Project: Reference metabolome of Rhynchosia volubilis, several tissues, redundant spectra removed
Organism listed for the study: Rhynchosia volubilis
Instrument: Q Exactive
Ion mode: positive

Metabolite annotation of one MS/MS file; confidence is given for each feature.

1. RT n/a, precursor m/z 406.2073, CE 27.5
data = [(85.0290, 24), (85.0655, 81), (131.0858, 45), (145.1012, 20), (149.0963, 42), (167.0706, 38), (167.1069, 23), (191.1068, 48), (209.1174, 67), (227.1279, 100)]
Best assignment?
[M+NH4]+ of 12:4+3O fatty acyl hexoside (C18H28O9); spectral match. O=C(O)CC1CCC(=O)C1CC=CCCOC1OC(CO)C(O)C(O)C1O Isomers are not excluded.
Annotated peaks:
- 227.1279 = C12H19O4+
- 209.1174 = C12H17O3+
- 191.1068 = C12H15O2+
- 167.1069 = C10H15O2+
- 149.0963 = C10H13O+
- 145.1012 = C11H13+
- 131.0858 = C10H11+
- 85.0655 = C5H9O+
- 85.0290 = C4H5O2+

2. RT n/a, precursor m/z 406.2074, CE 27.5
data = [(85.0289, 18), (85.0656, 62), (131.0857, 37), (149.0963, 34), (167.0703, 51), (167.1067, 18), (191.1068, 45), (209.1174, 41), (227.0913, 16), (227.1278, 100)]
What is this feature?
[M+NH4]+, C18H28O9, O=C(O)CC1CCC(=O)C1CC=CCCOC1OC(CO)C(O)C(O)C1O, 12:4+3O fatty acyl hexoside [level 2] Isomers are not excluded. Belongs to Lipids and lipid-like molecules > Fatty Acyls.
Annotated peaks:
- 227.1278 = C12H19O4+
- 209.1174 = C12H17O3+
- 191.1068 = C12H15O2+
- 167.1067 = C10H15O2+
- 149.0963 = C10H13O+
- 131.0857 = C10H11+
- 85.0656 = C5H9O+
- 85.0289 = C4H5O2+

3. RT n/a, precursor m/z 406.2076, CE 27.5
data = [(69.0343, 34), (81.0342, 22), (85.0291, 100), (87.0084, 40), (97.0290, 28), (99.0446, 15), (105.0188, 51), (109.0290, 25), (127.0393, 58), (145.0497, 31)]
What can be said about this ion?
C18H32NO9+; most likely C18H28O9 as [M+NH4]+. No structure assigned. Estimated probability 0.99.
Annotated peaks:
- 145.0497 = C6H9O4+
- 127.0393 = C6H7O3+
- 109.0290 = C6H5O2+
- 105.0188 = C3H5O4+
- 99.0446 = C5H7O2+
- 97.0290 = C5H5O2+
- 87.0084 = C3H3O3+
- 85.0291 = C4H5O2+
- 81.0342 = C5H5O+
- 69.0343 = C4H5O+

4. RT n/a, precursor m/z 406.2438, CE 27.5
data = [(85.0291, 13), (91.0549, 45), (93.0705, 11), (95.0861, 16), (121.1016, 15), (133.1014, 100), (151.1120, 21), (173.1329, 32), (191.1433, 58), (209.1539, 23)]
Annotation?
C19H36NO8+; most likely C19H32O8 as [M+NH4]+. No structure assigned. Estimated probability 0.95.
Annotated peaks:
- 209.1539 = C13H21O2+
- 191.1433 = C13H19O+
- 173.1329 = C13H17+
- 151.1120 = C10H15O+
- 133.1014 = C10H13+
- 121.1016 = C9H13+
- 95.0861 = C7H11+
- 93.0705 = C7H9+
- 91.0549 = C7H7+
- 85.0291 = C4H5O2+

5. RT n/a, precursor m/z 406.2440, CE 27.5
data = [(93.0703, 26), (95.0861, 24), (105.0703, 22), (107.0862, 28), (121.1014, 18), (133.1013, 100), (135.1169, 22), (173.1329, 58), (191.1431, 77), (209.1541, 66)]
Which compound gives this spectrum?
The ion is C19H36NO8+. Class: Prenol lipids. Estimated probability 1.00.
Annotated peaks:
- 209.1541 = C13H21O2+
- 191.1431 = C13H19O+
- 173.1329 = C13H17+
- 135.1169 = C10H15+
- 133.1013 = C10H13+
- 121.1014 = C9H13+
- 107.0862 = C8H11+
- 105.0703 = C8H9+
- 95.0861 = C7H11+
- 93.0703 = C7H9+

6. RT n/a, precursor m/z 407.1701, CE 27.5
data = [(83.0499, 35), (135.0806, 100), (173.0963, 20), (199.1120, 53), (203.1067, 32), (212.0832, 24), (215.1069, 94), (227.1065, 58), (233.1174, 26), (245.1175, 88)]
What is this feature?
The ion is C21H27O8+. Estimated probability 0.98.
Annotated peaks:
- 245.1175 = C15H17O3+
- 233.1174 = C14H17O3+
- 227.1065 = C15H15O2+
- 215.1069 = C14H15O2+
- 212.0832 = C14H12O2+•
- 203.1067 = C13H15O2+
- 199.1120 = C14H15O+
- 173.0963 = C12H13O+
- 135.0806 = C9H11O+
- 83.0499 = C5H7O+
Ranked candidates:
- CC(C=CC1(O)C(C)=CC(=O)CC1(C)COC(=O)CC(C)(O)CC(=O)O)=CC(=O)O as [M+H-H2O]+ (5%)
- CC(C=CC1(O)C(C)=CC(=O)CC1(C)COC(=O)CC(C)=CC(=O)O)=CC(=O)O as [M+H]+ (in silico) (4%)
- CC(C=CC1(O)C(C)=CC(=O)CC1(C)CO)=CC(=O)OC(C)(CC(=O)O)CC(=O)O as [M+H-H2O]+ (4%)
- not listed (87%)

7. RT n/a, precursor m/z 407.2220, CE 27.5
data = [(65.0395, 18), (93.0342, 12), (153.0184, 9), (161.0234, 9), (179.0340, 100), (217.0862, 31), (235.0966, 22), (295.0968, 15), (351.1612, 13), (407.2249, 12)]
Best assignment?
C26H31O4+; most likely C26H30O4 as [M+H]+. No structure assigned. Class: Linear 1,3-diarylpropanoids. Estimated probability 0.96.
Annotated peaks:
- 407.2249 = precursor
- 295.0968 = C18H15O4+
- 235.0966 = C13H15O4+
- 217.0862 = C13H13O3+
- 179.0340 = C9H7O4+
- 161.0234 = C9H5O3+
- 153.0184 = C7H5O4+
- 93.0342 = C6H5O+
- 65.0395 = C5H5+
Ranked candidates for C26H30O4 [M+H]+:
- COc1ccc(C=CC(=O)c2cc(CC=C(C)C)c(O)c(CC=C(C)C)c2O)cc1 (in silico) (20%)
- not listed (80%)

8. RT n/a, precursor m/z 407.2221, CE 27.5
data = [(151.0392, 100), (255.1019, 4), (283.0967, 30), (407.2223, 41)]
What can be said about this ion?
C26H31O4+; most likely C26H30O4 as [M+H]+. No structure assigned. Estimated probability 0.97.
Annotated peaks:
- 407.2223 = precursor
- 283.0967 = C17H15O4+
- 255.1019 = C16H15O3+
- 151.0392 = C8H7O3+
Ranked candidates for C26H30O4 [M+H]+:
- COc1cc(O)ccc1C(=O)C=Cc1ccc(O)c(CC=C(C)CCC=C(C)C)c1 (in silico) (13%)
- not listed (87%)

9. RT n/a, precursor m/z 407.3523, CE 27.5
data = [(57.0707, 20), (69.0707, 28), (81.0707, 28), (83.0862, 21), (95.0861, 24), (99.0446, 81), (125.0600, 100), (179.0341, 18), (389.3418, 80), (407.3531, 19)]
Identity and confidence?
The ion is C26H47O3+. Estimated probability 0.99.
Annotated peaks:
- 407.3531 = precursor
- 389.3418 = C26H45O2+ loss of H2O
- 125.0600 = C7H9O2+
- 99.0446 = C5H7O2+
- 95.0861 = C7H11+
- 83.0862 = C6H11+
- 81.0707 = C6H9+
- 69.0707 = C5H9+
- 57.0707 = C4H9+

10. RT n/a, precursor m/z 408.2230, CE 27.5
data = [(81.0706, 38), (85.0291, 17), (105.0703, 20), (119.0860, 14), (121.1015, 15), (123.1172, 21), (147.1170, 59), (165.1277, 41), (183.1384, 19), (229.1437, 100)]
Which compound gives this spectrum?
C18H34NO9+; most likely C18H30O9 as [M+NH4]+. No structure assigned. Estimated probability 0.99.
Annotated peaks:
- 229.1437 = C12H21O4+
- 183.1384 = C11H19O2+
- 165.1277 = C11H17O+
- 147.1170 = C11H15+
- 123.1172 = C9H15+
- 121.1015 = C9H13+
- 119.0860 = C9H11+
- 105.0703 = C8H9+
- 85.0291 = C4H5O2+
- 81.0706 = C6H9+

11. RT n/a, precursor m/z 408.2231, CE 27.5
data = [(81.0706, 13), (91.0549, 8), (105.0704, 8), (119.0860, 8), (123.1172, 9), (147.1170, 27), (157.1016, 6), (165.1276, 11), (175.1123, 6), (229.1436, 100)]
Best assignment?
C18H34NO9+; most likely C18H30O9 as [M+NH4]+. No structure assigned. Estimated probability 0.96.
Annotated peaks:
- 229.1436 = C12H21O4+
- 175.1123 = C12H15O+
- 165.1276 = C11H17O+
- 157.1016 = C12H13+
- 147.1170 = C11H15+
- 123.1172 = C9H15+
- 119.0860 = C9H11+
- 105.0704 = C8H9+
- 91.0549 = C7H7+
- 81.0706 = C6H9+

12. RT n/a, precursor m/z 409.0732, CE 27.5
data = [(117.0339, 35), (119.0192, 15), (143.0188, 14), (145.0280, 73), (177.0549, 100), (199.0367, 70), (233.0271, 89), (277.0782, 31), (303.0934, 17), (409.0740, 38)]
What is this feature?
No confident match or formula.

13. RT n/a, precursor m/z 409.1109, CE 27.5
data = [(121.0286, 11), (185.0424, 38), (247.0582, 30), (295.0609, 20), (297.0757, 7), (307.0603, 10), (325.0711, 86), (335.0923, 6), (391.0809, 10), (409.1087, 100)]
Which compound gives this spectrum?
Unknown.

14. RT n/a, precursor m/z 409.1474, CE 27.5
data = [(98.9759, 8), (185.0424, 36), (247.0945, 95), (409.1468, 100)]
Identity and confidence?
C18H26NaO9+; most likely C18H26O9 as [M+Na]+. No structure assigned. Estimated probability 0.96.
Annotated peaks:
- 409.1468 = precursor
- 247.0945 = C12H16NaO4+
- 185.0424 = C6H10NaO5+

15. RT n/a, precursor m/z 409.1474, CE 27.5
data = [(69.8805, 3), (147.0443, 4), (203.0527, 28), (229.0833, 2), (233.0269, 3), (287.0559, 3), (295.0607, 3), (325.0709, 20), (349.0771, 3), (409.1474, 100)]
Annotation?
C18H26NaO9+; most likely C18H26O9 as [M+Na]+. No structure assigned. Estimated probability 0.94.
Annotated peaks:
- 409.1474 = precursor
- 233.0269 = C6H10NaO8+
- 229.0833 = C12H14NaO3+
- 203.0527 = C6H12NaO6+
- 147.0443 = C9H7O2+

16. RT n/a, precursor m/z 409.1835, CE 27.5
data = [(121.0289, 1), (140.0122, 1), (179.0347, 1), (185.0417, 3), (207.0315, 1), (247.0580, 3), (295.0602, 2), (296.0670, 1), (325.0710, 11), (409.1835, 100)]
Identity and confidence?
No annotation.

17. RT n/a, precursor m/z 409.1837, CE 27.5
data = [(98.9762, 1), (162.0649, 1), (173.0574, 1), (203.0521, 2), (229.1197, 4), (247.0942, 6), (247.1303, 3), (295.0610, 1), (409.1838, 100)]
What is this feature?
C19H30NaO8+; most likely C19H30O8 as [M+Na]+. No structure assigned. Estimated probability 0.98.
Annotated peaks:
- 409.1838 = precursor
- 247.1303 = C13H20NaO3+
- 247.0942 = C12H16NaO4+
- 229.1197 = C13H18NaO2+
- 203.0521 = C6H12NaO6+
- 173.0574 = C9H10NaO2+
Ranked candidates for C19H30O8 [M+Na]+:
- CC(=O)C=C(O)C1=C(C)CC(OC2OC(CO)C(O)C(O)C2O)CC1(C)C (12%)
- not listed (88%)

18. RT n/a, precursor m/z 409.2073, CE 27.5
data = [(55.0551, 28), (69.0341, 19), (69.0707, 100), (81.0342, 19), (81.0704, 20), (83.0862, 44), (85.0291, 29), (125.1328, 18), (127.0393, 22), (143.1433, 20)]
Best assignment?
C18H33O10+; most likely C18H32O10 as [M+H]+. No structure assigned. Estimated probability 0.94.
Annotated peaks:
- 143.1433 = C9H19O+
- 127.0393 = C6H7O3+
- 125.1328 = C9H17+
- 85.0291 = C4H5O2+
- 83.0862 = C6H11+
- 81.0704 = C6H9+
- 81.0342 = C5H5O+
- 69.0707 = C5H9+
- 69.0341 = C4H5O+
- 55.0551 = C4H7+

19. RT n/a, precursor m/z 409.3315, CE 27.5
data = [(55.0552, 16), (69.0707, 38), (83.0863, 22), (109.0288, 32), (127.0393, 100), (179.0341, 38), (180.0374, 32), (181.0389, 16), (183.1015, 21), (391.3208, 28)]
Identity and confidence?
The ion is C25H45O4+. Estimated probability 0.97.
Annotated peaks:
- 391.3208 = C25H43O3+ loss of H2O
- 183.1015 = C10H15O3+
- 127.0393 = C6H7O3+
- 109.0288 = C6H5O2+
- 83.0863 = C6H11+
- 69.0707 = C5H9+
- 55.0552 = C4H7+

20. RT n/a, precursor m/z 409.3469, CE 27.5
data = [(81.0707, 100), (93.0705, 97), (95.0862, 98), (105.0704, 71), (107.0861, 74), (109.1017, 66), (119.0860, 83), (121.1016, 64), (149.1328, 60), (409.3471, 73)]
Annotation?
The ion is C29H45O+. Estimated probability 0.99.
Annotated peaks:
- 409.3471 = precursor
- 149.1328 = C11H17+
- 121.1016 = C9H13+
- 119.0860 = C9H11+
- 109.1017 = C8H13+
- 107.0861 = C8H11+
- 105.0704 = C8H9+
- 95.0862 = C7H11+
- 93.0705 = C7H9+
- 81.0707 = C6H9+

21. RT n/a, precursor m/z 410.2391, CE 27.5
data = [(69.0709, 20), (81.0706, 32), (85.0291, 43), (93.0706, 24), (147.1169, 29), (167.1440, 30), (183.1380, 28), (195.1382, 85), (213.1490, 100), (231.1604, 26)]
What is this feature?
C18H36NO9+; most likely C18H32O9 as [M+NH4]+. No structure assigned. Estimated probability 0.95.
Annotated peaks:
- 231.1604 = C12H23O4+
- 213.1490 = C12H21O3+
- 195.1382 = C12H19O2+
- 183.1380 = C11H19O2+
- 167.1440 = C11H19O+
- 147.1169 = C11H15+
- 93.0706 = C7H9+
- 85.0291 = C4H5O2+
- 81.0706 = C6H9+
- 69.0709 = C5H9+

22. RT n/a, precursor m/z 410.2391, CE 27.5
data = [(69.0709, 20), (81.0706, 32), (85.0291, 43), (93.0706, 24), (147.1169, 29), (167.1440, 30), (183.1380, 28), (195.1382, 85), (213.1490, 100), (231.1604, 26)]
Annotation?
C18H36NO9+; most likely C18H32O9 as [M+NH4]+. No structure assigned. Estimated probability 0.95.
Annotated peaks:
- 231.1604 = C12H23O4+
- 213.1490 = C12H21O3+
- 195.1382 = C12H19O2+
- 183.1380 = C11H19O2+
- 167.1440 = C11H19O+
- 147.1169 = C11H15+
- 93.0706 = C7H9+
- 85.0291 = C4H5O2+
- 81.0706 = C6H9+
- 69.0709 = C5H9+

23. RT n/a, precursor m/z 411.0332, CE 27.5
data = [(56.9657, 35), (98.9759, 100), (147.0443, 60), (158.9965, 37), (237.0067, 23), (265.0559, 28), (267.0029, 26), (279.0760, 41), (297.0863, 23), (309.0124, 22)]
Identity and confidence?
No annotation.

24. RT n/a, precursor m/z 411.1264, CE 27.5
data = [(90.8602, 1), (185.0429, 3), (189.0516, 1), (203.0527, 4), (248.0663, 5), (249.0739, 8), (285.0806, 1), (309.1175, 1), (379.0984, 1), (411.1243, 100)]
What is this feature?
No annotation.

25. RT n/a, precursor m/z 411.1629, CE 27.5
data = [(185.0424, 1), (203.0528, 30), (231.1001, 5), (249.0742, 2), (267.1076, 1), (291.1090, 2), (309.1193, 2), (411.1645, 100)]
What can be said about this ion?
C18H28NaO9+; most likely C18H28O9 as [M+Na]+. No structure assigned. Estimated probability 0.97.
Annotated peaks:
- 411.1645 = precursor
- 309.1193 = C12H21O9+
- 267.1076 = C10H19O8+
- 249.0742 = C11H14NaO5+
- 231.1001 = C12H16NaO3+
- 203.0528 = C6H12NaO6+
- 185.0424 = C6H10NaO5+
Ranked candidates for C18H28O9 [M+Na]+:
- beta-Glucopyranosyl-11-hydroxyjasmonic acid, CC(C=CCC1C(=O)CCC1CC(=O)O)OC1OC(CO)C(O)C(O)C1O (10%)
- CC=CC(CC1C(=O)CCC1CC(=O)O)OC1OC(CO)C(O)C(O)C1O (8%)
- not listed (82%)

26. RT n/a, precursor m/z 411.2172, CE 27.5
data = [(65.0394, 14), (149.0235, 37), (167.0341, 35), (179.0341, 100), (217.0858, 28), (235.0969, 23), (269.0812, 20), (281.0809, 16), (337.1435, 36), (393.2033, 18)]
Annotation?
Best ion formula, uncertain: C25H31O5+. Estimated probability 0.71.
Annotated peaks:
- 337.1435 = C21H21O4+ loss of C4H10O
- 281.0809 = C17H13O4+
- 269.0812 = C16H13O4+
- 235.0969 = C13H15O4+
- 217.0858 = C13H13O3+
- 179.0341 = C9H7O4+
- 167.0341 = C8H7O4+
- 149.0235 = C8H5O3+
- 65.0394 = C5H5+

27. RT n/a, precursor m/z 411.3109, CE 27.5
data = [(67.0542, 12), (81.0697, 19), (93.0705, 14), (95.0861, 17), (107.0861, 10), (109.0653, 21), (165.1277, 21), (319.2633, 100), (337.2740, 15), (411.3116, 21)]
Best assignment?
C24H43O5+; most likely C24H42O5 as [M+H]+. No structure assigned. Class: Fatty Acyls. Estimated probability 0.99.
Annotated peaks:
- 411.3116 = precursor
- 337.2740 = C21H37O3+ loss of C3H6O2
- 319.2633 = C21H35O2+ loss of C3H8O3
- 165.1277 = C11H17O+
- 109.0653 = C7H9O+
- 107.0861 = C8H11+
- 95.0861 = C7H11+
- 93.0705 = C7H9+
- 81.0697 = C6H9+
- 67.0542 = C5H7+

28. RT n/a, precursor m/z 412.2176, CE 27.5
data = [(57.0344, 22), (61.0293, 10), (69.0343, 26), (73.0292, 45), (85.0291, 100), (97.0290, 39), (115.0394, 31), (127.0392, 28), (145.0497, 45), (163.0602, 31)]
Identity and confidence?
[M+NH4]+ of C17H30O10: 3-Hexenylvicianoside, CCC=CCCOC1OC(COC2OCC(O)C(O)C2O)C(O)C(O)C1O, or an isomer much like it. Class: Fatty Acyls. Estimated probability 0.94.
Annotated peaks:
- 163.0602 = C6H11O5+
- 145.0497 = C6H9O4+
- 127.0392 = C6H7O3+
- 115.0394 = C5H7O3+
- 97.0290 = C5H5O2+
- 85.0291 = C4H5O2+
- 73.0292 = C3H5O2+
- 69.0343 = C4H5O+
- 61.0293 = C2H5O2+
- 57.0344 = C3H5O+
Ranked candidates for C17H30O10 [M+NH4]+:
- 3-Hexenylvicianoside, CCC=CCCOC1OC(COC2OCC(O)C(O)C2O)C(O)C(O)C1O (20%)
- not listed (80%)

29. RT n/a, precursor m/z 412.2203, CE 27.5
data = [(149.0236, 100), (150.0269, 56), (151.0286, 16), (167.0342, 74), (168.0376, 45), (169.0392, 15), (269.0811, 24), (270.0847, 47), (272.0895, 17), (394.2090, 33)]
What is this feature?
Not annotated.

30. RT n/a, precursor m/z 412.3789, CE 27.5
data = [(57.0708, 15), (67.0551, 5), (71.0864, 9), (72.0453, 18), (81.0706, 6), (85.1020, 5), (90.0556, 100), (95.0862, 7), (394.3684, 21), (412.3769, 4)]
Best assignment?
C25H50NO3+; most likely C25H49NO3 as [M+H]+. No structure assigned. Class: Carboxylic acids and derivatives. Estimated probability 0.95.
Annotated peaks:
- 412.3769 = precursor
- 394.3684 = C25H48NO2+ loss of H2O
- 95.0862 = C7H11+
- 90.0556 = C3H8NO2+
- 85.1020 = C6H13+
- 81.0706 = C6H9+
- 72.0453 = C3H6NO+
- 71.0864 = C5H11+
- 67.0551 = C5H7+
- 57.0708 = C4H9+

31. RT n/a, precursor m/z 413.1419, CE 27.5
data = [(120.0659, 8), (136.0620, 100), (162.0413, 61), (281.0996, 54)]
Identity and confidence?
Neutral formula C15H20N6O8 ([M+H]+); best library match N6-Threonylcarbamoyladenosine, SMILES CC(O)C(NC(=O)Nc1ncnc2c1ncn2C1OC(CO)C(O)C1O)C(=O)O. No standard was run, so an isomer is possible. Compound class: Nucleosides, nucleotides, and analogues > Purine nucleosides.
Annotated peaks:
- 281.0996 = C10H13N6O4+ (piece *n1cnc2c(NC(=O)NC(C(=O)O)C(C)O)ncnc21)
- 162.0413 = C6H4N5O+
- 136.0620 = C5H6N5+ protonated adenine
- 120.0659 = C4H10NO3+ (piece *NC(C(=O)O)C(C)O)

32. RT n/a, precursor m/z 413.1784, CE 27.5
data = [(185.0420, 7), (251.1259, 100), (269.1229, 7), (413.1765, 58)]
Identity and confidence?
C18H30NaO9+; most likely C18H30O9 as [M+Na]+. No structure assigned. Class: Fatty Acyls. Estimated probability 0.99.
Annotated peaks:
- 413.1765 = precursor
- 269.1229 = C10H21O8+
- 251.1259 = C12H20NaO4+
- 185.0420 = C6H10NaO5+

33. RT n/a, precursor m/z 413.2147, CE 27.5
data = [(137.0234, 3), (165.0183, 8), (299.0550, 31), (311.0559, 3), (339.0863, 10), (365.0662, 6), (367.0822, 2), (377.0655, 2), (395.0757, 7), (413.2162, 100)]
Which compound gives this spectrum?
No annotation.

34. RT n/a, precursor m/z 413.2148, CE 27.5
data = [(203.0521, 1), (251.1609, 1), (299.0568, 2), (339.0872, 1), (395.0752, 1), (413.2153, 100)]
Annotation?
No annotation.

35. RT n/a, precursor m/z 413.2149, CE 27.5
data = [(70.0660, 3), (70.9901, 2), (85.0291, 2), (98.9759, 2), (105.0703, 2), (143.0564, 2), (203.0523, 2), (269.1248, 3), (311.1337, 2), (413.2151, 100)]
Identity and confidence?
Unknown.

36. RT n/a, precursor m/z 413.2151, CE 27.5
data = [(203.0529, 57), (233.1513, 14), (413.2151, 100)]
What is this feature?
C19H34NaO8+; most likely C19H34O8 as [M+Na]+. No structure assigned. Estimated probability 0.99.
Annotated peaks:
- 413.2151 = precursor
- 233.1513 = C13H22NaO2+
- 203.0529 = C6H12NaO6+

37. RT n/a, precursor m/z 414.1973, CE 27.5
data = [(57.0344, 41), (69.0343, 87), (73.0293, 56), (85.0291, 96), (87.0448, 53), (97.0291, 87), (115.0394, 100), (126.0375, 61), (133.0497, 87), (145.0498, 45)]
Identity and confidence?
C16H32NO11+; most likely C16H28O11 as [M+NH4]+. No structure assigned. Class: Fatty Acyls. Estimated probability 0.97.
Annotated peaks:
- 145.0498 = C6H9O4+
- 133.0497 = C5H9O4+
- 115.0394 = C5H7O3+
- 97.0291 = C5H5O2+
- 87.0448 = C4H7O2+
- 85.0291 = C4H5O2+
- 73.0293 = C3H5O2+
- 69.0343 = C4H5O+
- 57.0344 = C3H5O+
Ranked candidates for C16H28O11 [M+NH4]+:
- CC(C)CC(=O)OC1OC(COC2OCC(O)C(O)C2O)C(O)C(O)C1O (in silico) (13%)
- CCC(C)C(=O)OC1OC(COC2OCC(O)C(O)C2O)C(O)C(O)C1O (6%)
- not listed (81%)

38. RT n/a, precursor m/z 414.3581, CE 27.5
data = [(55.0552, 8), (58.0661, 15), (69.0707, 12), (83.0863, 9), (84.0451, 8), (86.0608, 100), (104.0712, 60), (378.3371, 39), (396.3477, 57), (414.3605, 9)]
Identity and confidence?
The ion is C24H48NO4+. Class: Fatty Acyls. Estimated probability 1.00.
Annotated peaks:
- 414.3605 = precursor
- 396.3477 = C24H46NO3+ loss of H2O
- 378.3371 = C24H44NO2+ loss of 2 H2O
- 104.0712 = C4H10NO2+
- 86.0608 = C4H8NO+
- 84.0451 = C4H6NO+
- 83.0863 = C6H11+
- 69.0707 = C5H9+
- 58.0661 = C3H8N+
- 55.0552 = C4H7+
